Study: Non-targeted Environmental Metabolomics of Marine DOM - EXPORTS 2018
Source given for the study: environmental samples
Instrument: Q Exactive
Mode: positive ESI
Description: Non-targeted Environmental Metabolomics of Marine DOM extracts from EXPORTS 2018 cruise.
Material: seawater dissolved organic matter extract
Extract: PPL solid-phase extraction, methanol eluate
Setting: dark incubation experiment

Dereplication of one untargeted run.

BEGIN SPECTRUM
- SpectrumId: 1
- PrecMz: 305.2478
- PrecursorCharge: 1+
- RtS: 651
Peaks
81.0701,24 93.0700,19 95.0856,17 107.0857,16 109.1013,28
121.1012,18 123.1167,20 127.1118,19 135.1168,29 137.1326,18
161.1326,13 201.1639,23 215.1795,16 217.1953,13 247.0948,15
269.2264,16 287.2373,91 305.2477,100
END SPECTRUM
Composition C20H33O2+; not identified further.
Peaks: 305.2477 C20H33O2+ precursor; 287.2373 C20H31O+ loss of H2O; 269.2264 C20H29+ loss of 2 H2O; 217.1953 C16H25+ loss of C4H8O2; 215.1795 C16H23+ loss of C4H10O2; 201.1639 C15H21+ loss of C5H12O2; 161.1326 C12H17+ loss of C8H16O2; 137.1326 C10H17+ loss of C10H16O2; 135.1168 C10H15+ loss of C10H18O2; 127.1118 C8H15O+ loss of C12H18O; 123.1167 C9H15+ loss of C11H18O2; 121.1012 C9H13+ loss of C11H20O2; 109.1013 C8H13+ loss of C12H20O2; 107.0857 C8H11+ loss of C12H22O2; 95.0856 C7H11+; 93.0700 C7H9+; 81.0701 C6H9+

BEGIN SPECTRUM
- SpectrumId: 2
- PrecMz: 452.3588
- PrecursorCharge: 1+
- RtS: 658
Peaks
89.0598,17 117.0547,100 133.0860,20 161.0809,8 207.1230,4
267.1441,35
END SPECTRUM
C23H50NO7+; most likely C23H46O7 as [M+NH4]+. No structure assigned. Likely class: Carboxylic acids and derivatives.
Possible structures for C23H46O7 [M+NH4]+ (probability): CCCCCCCCCCCCOCCOCCOCCOCCOCC(=O)OC: 18%; none of these: 82%
Peaks: 267.1441 C11H23O7+ loss of C12H27N; 161.0809 C7H13O4+; 133.0860 C6H13O3+; 117.0547 C5H9O3+; 89.0598 C4H9O2+

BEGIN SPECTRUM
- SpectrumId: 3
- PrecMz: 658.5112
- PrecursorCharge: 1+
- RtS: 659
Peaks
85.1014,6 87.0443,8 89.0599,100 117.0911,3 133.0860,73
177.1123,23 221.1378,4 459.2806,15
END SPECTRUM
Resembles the [M+NH4]+ spectrum of Polidocanol (CCCCCCCCCCCCOCCOCCOCCOCCOCCOCCOCCOCCOCCO, m/z 600.4681); the precursor differs by +C3H6O. Likely C33H68O11, observed as [M+NH4]+. The formula is firmer than the structure.
Peaks: 221.1378 C10H21O5+; 177.1123 C8H17O4+; 133.0860 C6H13O3+; 117.0911 C6H13O2+; 89.0599 C4H9O2+; 87.0443 C4H7O2+; 85.1014 C6H13+

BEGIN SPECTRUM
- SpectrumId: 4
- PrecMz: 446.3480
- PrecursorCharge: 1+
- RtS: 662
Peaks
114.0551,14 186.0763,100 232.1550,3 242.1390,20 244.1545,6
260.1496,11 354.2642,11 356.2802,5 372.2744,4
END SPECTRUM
Ion formula probably C24H48NO6+.
Peaks: 356.2802 C20H38NO4+ loss of C4H10O2; 260.1496 C12H22NO5+ loss of C12H26O; 244.1545 C12H22NO4+; 242.1390 C12H20NO4+; 186.0763 C8H12NO4+; 114.0551 C5H8NO2+

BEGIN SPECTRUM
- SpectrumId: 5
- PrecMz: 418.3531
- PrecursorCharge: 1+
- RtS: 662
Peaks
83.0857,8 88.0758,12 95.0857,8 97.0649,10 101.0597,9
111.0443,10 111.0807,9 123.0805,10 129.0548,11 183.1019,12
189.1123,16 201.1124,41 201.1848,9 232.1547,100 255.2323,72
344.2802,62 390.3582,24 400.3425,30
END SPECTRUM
Ion formula probably C23H48NO5+.
Peaks: 400.3425 C23H46NO4+ loss of H2O; 390.3582 C22H48NO4+ loss of CO; 344.2802 C19H38NO4+ loss of C4H10O; 255.2323 C16H31O2+ loss of C7H17NO3; 232.1547 C11H22NO4+ loss of C12H26O; 201.1848 C12H25O2+; 201.1124 C10H17O4+; 189.1123 C9H17O4+; 183.1019 C10H15O3+; 129.0548 C6H9O3+; 123.0805 C8H11O+; 111.0807 C7H11O+; 111.0443 C6H7O2+; 101.0597 C5H9O2+; 97.0649 C6H9O+; 95.0857 C7H11+; 88.0758 C4H10NO+; 83.0857 C6H11+

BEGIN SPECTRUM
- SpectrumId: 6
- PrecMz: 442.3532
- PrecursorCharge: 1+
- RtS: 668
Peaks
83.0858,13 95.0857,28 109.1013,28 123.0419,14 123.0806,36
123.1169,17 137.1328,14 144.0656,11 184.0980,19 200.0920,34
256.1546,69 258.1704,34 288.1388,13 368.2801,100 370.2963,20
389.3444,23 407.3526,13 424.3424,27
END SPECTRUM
Best formula C25H47NO5 as [M+H]+; not identified further.
Peaks: 424.3424 C25H46NO4+ loss of H2O; 370.2963 C21H40NO4+ loss of C4H8O; 368.2801 C21H38NO4+ loss of C4H10O; 258.1704 C13H24NO4+ loss of C12H24O; 256.1546 C13H22NO4+ loss of C12H26O; 200.0920 C9H14NO4+; 144.0656 C6H10NO3+; 137.1328 C10H17+; 123.1169 C9H15+; 123.0806 C8H11O+; 109.1013 C8H13+; 95.0857 C7H11+; 83.0858 C6H11+

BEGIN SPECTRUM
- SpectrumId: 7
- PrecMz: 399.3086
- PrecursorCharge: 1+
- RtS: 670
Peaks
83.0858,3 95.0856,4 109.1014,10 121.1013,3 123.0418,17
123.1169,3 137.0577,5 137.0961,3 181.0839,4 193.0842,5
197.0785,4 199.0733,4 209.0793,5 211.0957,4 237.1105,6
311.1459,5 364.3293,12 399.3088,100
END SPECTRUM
C21H44NaO5+; most likely C21H44O5 as [M+Na]+. No structure assigned. Likely class: Organooxygen compounds. Another ion of the same compound would help confirm this.
Peaks: 399.3088 C21H44NaO5+ precursor; 137.0961 C9H13O+; 123.1169 C9H15+; 121.1013 C9H13+; 109.1014 C8H13+; 95.0856 C7H11+; 83.0858 C6H11+

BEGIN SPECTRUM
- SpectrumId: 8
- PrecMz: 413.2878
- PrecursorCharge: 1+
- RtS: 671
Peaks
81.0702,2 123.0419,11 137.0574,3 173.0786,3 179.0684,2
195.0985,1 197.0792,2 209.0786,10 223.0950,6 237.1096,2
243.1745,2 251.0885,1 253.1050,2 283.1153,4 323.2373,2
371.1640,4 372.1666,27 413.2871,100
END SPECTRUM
No confident match or formula.

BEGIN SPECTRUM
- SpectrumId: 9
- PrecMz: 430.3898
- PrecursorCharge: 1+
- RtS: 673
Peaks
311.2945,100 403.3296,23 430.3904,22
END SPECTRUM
Composition C25H52NO4+; not identified further.
Possible structures for C25H52NO4 [M]+ (probability): bis(2-hydroxyethyl)-methyl-(2-octadecanoyloxyethyl)azanium, CCCCCCCCCCCCCCCCCC(=O)OCC[N+](C)(CCO)CCO: 36%; none of these: 64%
Peaks: 430.3904 C25H52NO4+ precursor; 311.2945 C20H39O2+ loss of C5H13NO2

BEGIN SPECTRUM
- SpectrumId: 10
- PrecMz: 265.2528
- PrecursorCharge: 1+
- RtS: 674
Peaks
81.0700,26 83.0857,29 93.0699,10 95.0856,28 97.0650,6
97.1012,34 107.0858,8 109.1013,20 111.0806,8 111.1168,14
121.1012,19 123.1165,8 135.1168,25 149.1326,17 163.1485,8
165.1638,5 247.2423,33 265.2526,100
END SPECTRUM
Composition C18H33O+; not identified further. Likely class: Fatty Acyls.
Peaks: 265.2526 C18H33O+ precursor; 247.2423 C18H31+ loss of H2O; 165.1638 C12H21+ loss of C6H12O; 163.1485 C12H19+ loss of C6H14O; 149.1326 C11H17+ loss of C7H16O; 135.1168 C10H15+ loss of C8H18O; 123.1165 C9H15+ loss of C9H18O; 121.1012 C9H13+ loss of C9H20O; 111.1168 C8H15+ loss of C10H18O; 111.0806 C7H11O+ loss of C11H22; 109.1013 C8H13+ loss of C10H20O; 107.0858 C8H11+ loss of C10H22O; 97.1012 C7H13+ loss of C11H20O; 97.0650 C6H9O+ loss of C12H24; 95.0856 C7H11+ loss of C11H22O; 93.0699 C7H9+ loss of C11H24O; 83.0857 C6H11+ loss of C12H22O; 81.0700 C6H9+ loss of C12H24O

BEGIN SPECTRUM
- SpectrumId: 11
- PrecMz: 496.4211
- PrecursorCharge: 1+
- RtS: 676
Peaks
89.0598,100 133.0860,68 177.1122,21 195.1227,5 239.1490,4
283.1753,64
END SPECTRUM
C26H58NO7+; most likely C26H54O7 as [M+NH4]+. No structure assigned. Likely class: Organooxygen compounds.
Possible structures for C26H54O7 [M+NH4]+ (probability): 3,6,9,12,15,18-Hexaoxadotriacontan-1-ol, CCCCCCCCCCCCCCOCCOCCOCCOCCOCCOCCO: 30%; CCCCCCCCCCCCC(C)OCCOCCOCCOCCOCCOCCO (in silico): 7%; none of these: 63%
Peaks: 283.1753 C12H27O7+; 239.1490 C10H23O6+; 195.1227 C8H19O5+

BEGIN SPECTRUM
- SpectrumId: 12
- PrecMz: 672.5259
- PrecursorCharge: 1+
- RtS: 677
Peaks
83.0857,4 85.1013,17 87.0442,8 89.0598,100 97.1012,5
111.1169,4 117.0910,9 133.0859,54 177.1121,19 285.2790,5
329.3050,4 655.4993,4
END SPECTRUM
C34H74NO11+; most likely C34H70O11 as [M+NH4]+. No structure assigned. Likely class: Organooxygen compounds.
Possible structures for C34H70O11 [M+NH4]+ (probability): CCCCCCCCCCCCCCOCCOCCOCCOCCOCCOCCOCCOCCOCCOCCO: 50%; none of these: 50%
Peaks: 655.4993 C34H71O11+ loss of NH3; 285.2790 C18H37O2+; 177.1121 C8H17O4+; 133.0859 C6H13O3+; 117.0910 C6H13O2+; 97.1012 C7H13+; 89.0598 C4H9O2+; 87.0442 C4H7O2+; 85.1013 C6H13+; 83.0857 C6H11+

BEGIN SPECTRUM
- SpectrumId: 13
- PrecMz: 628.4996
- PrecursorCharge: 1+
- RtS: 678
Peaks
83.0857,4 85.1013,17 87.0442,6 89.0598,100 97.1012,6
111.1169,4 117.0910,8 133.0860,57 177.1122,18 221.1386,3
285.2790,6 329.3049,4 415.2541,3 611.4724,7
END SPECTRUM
Level 3: related to the [M+NH4]+ ion of Polidocanol, CCCCCCCCCCCCOCCOCCOCCOCCOCCOCCOCCOCCOCCO, with +C2H4 (+28.0313 Da). So [M+NH4]+ of C32H66O10. Reads as C2H4 more (chain two carbons longer, or two methyls).
Peaks: 611.4724 C32H67O10+ loss of NH3; 415.2541 C18H39O10+; 329.3049 C20H41O3+; 285.2790 C18H37O2+; 221.1386 C10H21O5+; 177.1122 C8H17O4+; 133.0860 C6H13O3+; 117.0910 C6H13O2+; 111.1169 C8H15+; 97.1012 C7H13+; 89.0598 C4H9O2+; 87.0442 C4H7O2+; 85.1013 C6H13+; 83.0857 C6H11+

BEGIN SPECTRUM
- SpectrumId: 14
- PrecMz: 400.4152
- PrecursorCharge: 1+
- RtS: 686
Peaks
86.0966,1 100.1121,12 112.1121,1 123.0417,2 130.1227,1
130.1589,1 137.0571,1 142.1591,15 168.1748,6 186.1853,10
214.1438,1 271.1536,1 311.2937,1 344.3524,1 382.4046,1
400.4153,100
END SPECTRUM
C25H54NO2+; most likely C25H53NO2 as [M+H]+. No structure assigned.
Peaks: 400.4153 C25H54NO2+ precursor; 382.4046 C25H52NO+ loss of H2O; 186.1853 C11H24NO+; 168.1748 C11H22N+; 142.1591 C9H20N+; 130.1589 C8H20N+; 130.1227 C7H16NO+; 112.1121 C7H14N+; 100.1121 C6H14N+

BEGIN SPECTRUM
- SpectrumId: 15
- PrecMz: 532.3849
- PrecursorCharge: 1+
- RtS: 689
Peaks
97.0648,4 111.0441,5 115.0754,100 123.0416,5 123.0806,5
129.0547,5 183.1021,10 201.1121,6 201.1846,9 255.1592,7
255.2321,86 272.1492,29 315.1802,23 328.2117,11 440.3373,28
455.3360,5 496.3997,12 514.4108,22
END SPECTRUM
Composition C28H54NO8+; not identified further.
Peaks: 455.3360 C26H47O6+ loss of C2H7NO2; 440.3373 C25H46NO5+ loss of C3H8O3; 328.2117 C17H30NO5+; 315.1802 C16H27O6+; 272.1492 C13H22NO5+; 255.2321 C16H31O2+; 255.1592 C14H23O4+; 201.1846 C12H25O2+; 201.1121 C10H17O4+; 183.1021 C10H15O3+; 129.0547 C6H9O3+; 123.0806 C8H11O+; 115.0754 C6H11O2+; 111.0441 C6H7O2+; 97.0648 C6H9O+

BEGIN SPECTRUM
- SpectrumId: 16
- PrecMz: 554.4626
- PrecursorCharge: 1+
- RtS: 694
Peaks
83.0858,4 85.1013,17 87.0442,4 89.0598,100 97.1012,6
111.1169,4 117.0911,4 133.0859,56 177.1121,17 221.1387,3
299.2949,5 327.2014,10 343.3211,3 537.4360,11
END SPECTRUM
Level 3: related to the [M+NH4]+ ion of Polidocanol, CCCCCCCCCCCCOCCOCCOCCOCCOCCOCCOCCOCCOCCO, with -CH2O2 (-46.0055 Da). Ion C29H64NO8+, neutral C29H60O8. The formula is firmer than the structure.
Peaks: 537.4360 C29H61O8+ loss of NH3; 327.2014 C14H31O8+; 117.0911 C6H13O2+; 111.1169 C8H15+; 97.1012 C7H13+; 87.0442 C4H7O2+; 85.1013 C6H13+; 83.0858 C6H11+
